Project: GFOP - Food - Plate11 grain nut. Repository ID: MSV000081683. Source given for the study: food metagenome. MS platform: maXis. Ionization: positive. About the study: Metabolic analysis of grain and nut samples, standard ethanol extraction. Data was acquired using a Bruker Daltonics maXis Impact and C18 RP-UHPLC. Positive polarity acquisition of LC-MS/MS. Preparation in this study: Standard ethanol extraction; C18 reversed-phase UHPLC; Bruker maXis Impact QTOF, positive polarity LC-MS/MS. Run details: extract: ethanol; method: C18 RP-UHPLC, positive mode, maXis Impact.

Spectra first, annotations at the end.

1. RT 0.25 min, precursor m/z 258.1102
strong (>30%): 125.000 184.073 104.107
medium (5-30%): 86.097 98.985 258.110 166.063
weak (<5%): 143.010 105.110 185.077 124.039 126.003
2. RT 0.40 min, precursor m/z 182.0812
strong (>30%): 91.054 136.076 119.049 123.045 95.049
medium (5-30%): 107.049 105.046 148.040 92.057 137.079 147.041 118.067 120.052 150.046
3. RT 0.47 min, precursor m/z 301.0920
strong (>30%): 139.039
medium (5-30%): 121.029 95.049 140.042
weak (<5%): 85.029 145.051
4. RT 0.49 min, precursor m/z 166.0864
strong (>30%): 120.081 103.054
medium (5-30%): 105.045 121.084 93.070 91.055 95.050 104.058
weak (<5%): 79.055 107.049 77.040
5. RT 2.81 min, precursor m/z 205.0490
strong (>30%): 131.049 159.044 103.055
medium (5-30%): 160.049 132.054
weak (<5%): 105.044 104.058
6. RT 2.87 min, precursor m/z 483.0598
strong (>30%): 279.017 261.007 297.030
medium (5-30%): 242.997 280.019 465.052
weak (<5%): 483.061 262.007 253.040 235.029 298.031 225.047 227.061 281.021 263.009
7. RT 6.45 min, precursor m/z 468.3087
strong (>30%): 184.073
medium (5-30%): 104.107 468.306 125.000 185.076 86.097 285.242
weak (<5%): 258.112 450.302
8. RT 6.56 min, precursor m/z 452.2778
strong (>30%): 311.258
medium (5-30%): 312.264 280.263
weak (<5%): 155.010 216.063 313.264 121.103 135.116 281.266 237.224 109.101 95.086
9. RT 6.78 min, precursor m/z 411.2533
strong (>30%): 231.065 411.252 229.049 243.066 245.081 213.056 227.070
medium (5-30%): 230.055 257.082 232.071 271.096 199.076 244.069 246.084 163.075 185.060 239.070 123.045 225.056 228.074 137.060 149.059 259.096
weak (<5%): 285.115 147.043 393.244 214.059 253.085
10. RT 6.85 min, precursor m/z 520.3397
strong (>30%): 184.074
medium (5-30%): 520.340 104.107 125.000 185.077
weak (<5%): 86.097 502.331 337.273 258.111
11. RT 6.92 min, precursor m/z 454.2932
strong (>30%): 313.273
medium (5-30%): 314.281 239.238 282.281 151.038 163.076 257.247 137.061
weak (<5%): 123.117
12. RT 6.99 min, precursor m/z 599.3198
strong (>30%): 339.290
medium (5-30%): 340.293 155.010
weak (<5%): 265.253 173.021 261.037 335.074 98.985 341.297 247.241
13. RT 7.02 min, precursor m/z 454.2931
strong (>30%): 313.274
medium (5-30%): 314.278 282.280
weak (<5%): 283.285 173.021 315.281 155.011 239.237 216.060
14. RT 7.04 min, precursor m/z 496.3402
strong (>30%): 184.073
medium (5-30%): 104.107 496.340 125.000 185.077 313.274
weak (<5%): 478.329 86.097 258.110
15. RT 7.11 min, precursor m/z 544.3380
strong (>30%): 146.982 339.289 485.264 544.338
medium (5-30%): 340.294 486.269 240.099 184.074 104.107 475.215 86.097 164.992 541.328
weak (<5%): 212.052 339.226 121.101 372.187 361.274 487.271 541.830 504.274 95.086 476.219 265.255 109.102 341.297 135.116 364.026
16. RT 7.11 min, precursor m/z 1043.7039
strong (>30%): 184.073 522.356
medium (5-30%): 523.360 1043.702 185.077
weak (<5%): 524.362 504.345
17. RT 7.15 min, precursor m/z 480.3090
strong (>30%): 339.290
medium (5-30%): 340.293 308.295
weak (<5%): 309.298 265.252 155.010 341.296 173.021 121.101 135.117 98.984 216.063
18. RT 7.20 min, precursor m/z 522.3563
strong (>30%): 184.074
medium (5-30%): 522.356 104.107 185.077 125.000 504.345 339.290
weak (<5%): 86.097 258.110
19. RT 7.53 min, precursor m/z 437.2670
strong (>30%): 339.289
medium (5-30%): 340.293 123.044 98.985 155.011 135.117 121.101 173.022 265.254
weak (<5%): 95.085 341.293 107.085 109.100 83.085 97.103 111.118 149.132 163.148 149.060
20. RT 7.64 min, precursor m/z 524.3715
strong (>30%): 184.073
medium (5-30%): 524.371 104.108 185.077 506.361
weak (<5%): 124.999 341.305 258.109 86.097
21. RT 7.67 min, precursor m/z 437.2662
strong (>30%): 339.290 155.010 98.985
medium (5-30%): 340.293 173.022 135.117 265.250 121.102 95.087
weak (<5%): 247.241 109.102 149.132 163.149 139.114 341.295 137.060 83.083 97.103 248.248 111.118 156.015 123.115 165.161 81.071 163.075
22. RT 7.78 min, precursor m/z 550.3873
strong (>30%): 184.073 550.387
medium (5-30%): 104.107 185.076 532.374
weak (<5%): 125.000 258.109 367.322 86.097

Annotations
1 (258.1102): Neutral formula C8H20NO6P ([M+H]+); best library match Glycero-3-phosphocholine, SMILES C[N+](C)(C)CCOP(=O)([O-])OCC(O)CO.
Peaks:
258.110 C8H21NO6P+ (precursor)
184.073 C5H15NO4P+ phosphocholine head group
166.063 C5H13NO3P+ (*P(=O)([O-])OCC[N+](C)(C)C)
125.000 C2H6O4P+
104.107 C5H14NO+ choline
98.985 H4O4P+
86.097 C5H12N+
2 (182.0812): [M+H]+, C9H11NO3, NC(Cc1ccc(O)cc1)C(=O)O, Tyrosine [level 2].
Peaks:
136.076 C8H10NO+ tyrosine immonium
119.049 C8H7O+ loss of CH5NO2
95.049 C6H7O+ (*c1ccc(O)cc1)
91.054 C7H7+ benzyl/tropylium
3 (301.0920): Ion C13H17O8+, likely [M+H]+ of C13H16O8; structure open. Likely class: Organooxygen compounds.
Peaks:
139.039 C7H7O3+
121.029 C7H5O2+
95.049 C6H7O+
Ranked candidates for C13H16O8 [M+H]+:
Benzoic acid + 1O, O-Hex, O=C(O)c1ccc(OC2OC(CO)C(O)C(O)C2O)cc1 (0.10)
1-(4-Hydroxybenzoyl)glucose, O=C(OC1OC(CO)C(O)C(O)C1O)c1ccc(O)cc1 (0.09)
none of these (0.81)
4 (166.0864): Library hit: Phenylalanine; C9H11NO2; [M+H]+; NC(Cc1ccccc1)C(=O)O.
Peaks:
120.081 C8H10N+ phenylalanine immonium
103.054 C8H7+ loss of CH5NO2
95.050 C6H7O+ loss of C3H5NO
93.070 C7H9+ (*Cc1ccccc1)
91.055 C7H7+ benzyl/tropylium
79.055 C6H7+ (*c1ccccc1)
5 (205.0490): Ion C11H9O4+, likely [M+H]+ of C11H8O4; structure open.
Peaks:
159.044 C10H7O2+ loss of CH2O2
131.049 C9H7O+ loss of C2H2O3
103.055 C8H7+
Ranked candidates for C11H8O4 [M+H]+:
2-(2-oxochromen-8-yl)acetic acid, O=C(O)Cc1cccc2ccc(=O)oc12 (0.25)
2-(1-oxoisochromen-3-yl)acetic acid, O=C(O)Cc1cc2ccccc2c(=O)o1 (0.04)
Spirodilactone, O=C1CCC2(O1)OC(=O)c1ccccc12 (0.03)
none of these (0.68)
6 (483.0598): Level 4: C19H9F2N8O6+.
7 (468.3087): [M+H]+ of LPC 14:0, C22H46NO7P (rule-based lipid annotation). Branching and the place of the chain on the backbone are not determined.
Peaks:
468.306 C22H47NO7P+ (precursor)
184.073 C5H15NO4P+
125.000 C2H6O4P+
104.107 C5H14NO+
86.097 C5H12N+
8 (452.2778): LPE 16:1, C21H42NO7P, [M+H]+; lysophosphatidylethanolamine by its class-specific fragments. The chain is known only by its carbons and double bonds.
Peaks:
311.258 C19H35O3+
280.263 C18H34NO+
155.010 C3H8O5P+
9 (411.2533): Ion C26H35O4+, likely [M+H]+ of C26H34O4; structure open. Confidence 1.00.
Peaks:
411.252 C26H35O4+ (precursor)
393.244 C26H33O3+ loss of H2O
271.096 C16H15O4+
257.082 C15H13O4+
245.081 C14H13O4+
243.066 C14H11O4+
231.065 C13H11O4+
229.049 C13H9O4+
213.056 C13H9O3+
199.076 C13H11O2+
185.060 C12H9O2+
137.060 C8H9O2+
123.045 C7H7O2+
Ranked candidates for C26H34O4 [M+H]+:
Oc1cc(O)c2c(c1)CCCCCCCCCC=CCCCc1cc(O)c-2c(O)c1 (0.20)
Oc1cc(O)c2c(c1)CCCCCC=CCCCCCCCc1cc(O)c-2cc1O (0.12)
none of these (0.68)
10 (520.3397): LPC 18:2, C26H50NO7P, [M+H]+; lysophosphatidylcholine by its class-specific fragments. Double-bond position and branching are not determined.
Peaks:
520.340 C26H51NO7P+ (precursor)
502.331 C26H49NO6P+ loss of H2O
184.074 C5H15NO4P+
125.000 C2H6O4P+
104.107 C5H14NO+
86.097 C5H12N+
11 (454.2932): LPE 16:0, C21H44NO7P, [M+H]+; lysophosphatidylethanolamine by its class-specific fragments.
Peaks:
257.247 C16H33O2+
239.238 C16H31O+
163.076 C10H11O2+
137.061 C8H9O2+
12 (599.3198): Ion C27H52O12P+, likely [M+H]+ of C27H51O12P; structure open. Likely class: Glycerophospholipids. Confidence 0.99.
Peaks:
339.290 C21H39O3+
265.253 C18H33O+
155.010 C3H8O5P+
13 (454.2931): Fragments are those of a lysophosphatidylethanolamine. Mass fits LPE 16:0, C21H44NO7P, as [M+H]+. Branching and the place of the chain on the backbone are not determined.
Peaks:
313.274 C19H37O3+
282.280 C18H36NO+
14 (496.3402): Level 3: LPC 16:0 | C24H50NO7P | [M+H]+. The spectrum gives chain length, not branching or attachment site.
Peaks:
496.340 C24H51NO7P+ (precursor)
478.329 C24H49NO6P+ loss of H2O
313.274 C19H37O3+
184.073 C5H15NO4P+
125.000 C2H6O4P+
104.107 C5H14NO+
86.097 C5H12N+
15 (544.3380): Ion C26H52NNaO7P+, likely [M+Na]+ of C26H52NO7P; structure open. Likely class: Glycerophospholipids. Confidence 0.95.
Peaks:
544.338 C26H52NNaO7P+ (precursor)
485.264 C23H43NaO7P+ loss of C3H9N
339.289 C21H39O3+
164.992 C2H7NaO5P+
146.982 C2H5NaO4P+
121.101 C9H13+
104.107 C5H14NO+
86.097 C5H12N+
16 (1043.7039): Composition C52H105N2O14P2+; not identified further. Likely class: Glycerophospholipids. Confidence 0.90.
Peaks:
1043.702 C52H105N2O14P2+ (precursor)
184.073 C5H15NO4P+
17 (480.3090): lysophosphatidylethanolamine; LPE 18:1; C23H46NO7P; [M+H]+. Double-bond position and branching are not determined.
Peaks:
339.290 C21H39O3+
308.295 C20H38NO+
18 (522.3563): Lipid: LPC 18:1 (C26H52NO7P, [M+H]+). Double-bond position and branching are not determined.
Peaks:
522.356 C26H53NO7P+ (precursor)
504.345 C26H51NO6P+ loss of H2O
339.290 C21H39O3+
184.074 C5H15NO4P+
125.000 C2H6O4P+
104.107 C5H14NO+
19 (437.2670): Ion C21H42O7P+, likely [M+H]+ of C21H41O7P; structure open. Likely class: Glycerophospholipids. Confidence 0.98.
Peaks:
339.289 C21H39O3+ loss of H3PO4
173.022 C3H10O6P+
155.011 C3H8O5P+
135.117 C10H15+
123.044 C7H7O2+
121.101 C9H13+
98.985 H4O4P+
20 (524.3715): Lipid: LPC 18:0 (C26H54NO7P, [M+H]+). Branching and the place of the chain on the backbone are not determined.
Peaks:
524.371 C26H55NO7P+ (precursor)
506.361 C26H53NO6P+ loss of H2O
341.305 C21H41O3+
184.073 C5H15NO4P+
124.999 C2H6O4P+
104.108 C5H14NO+
21 (437.2662): Tentative: LPA 18:1 (C21H41O7P, [M+H]+). The chain is known only by its carbons and double bonds.
Peaks:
339.290 C21H39O3+ loss of H3PO4
173.022 C3H10O6P+
163.149 C12H19+
155.010 C3H8O5P+
149.132 C11H17+
135.117 C10H15+
121.102 C9H13+
111.118 C8H15+
109.102 C8H13+
98.985 H4O4P+
22 (550.3873): Fragments are those of a lysophosphatidylcholine. Mass fits LPC 20:1, C28H56NO7P, as [M+H]+.
Peaks:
550.387 C28H57NO7P+ (precursor)
184.073 C5H15NO4P+
125.000 C2H6O4P+
104.107 C5H14NO+
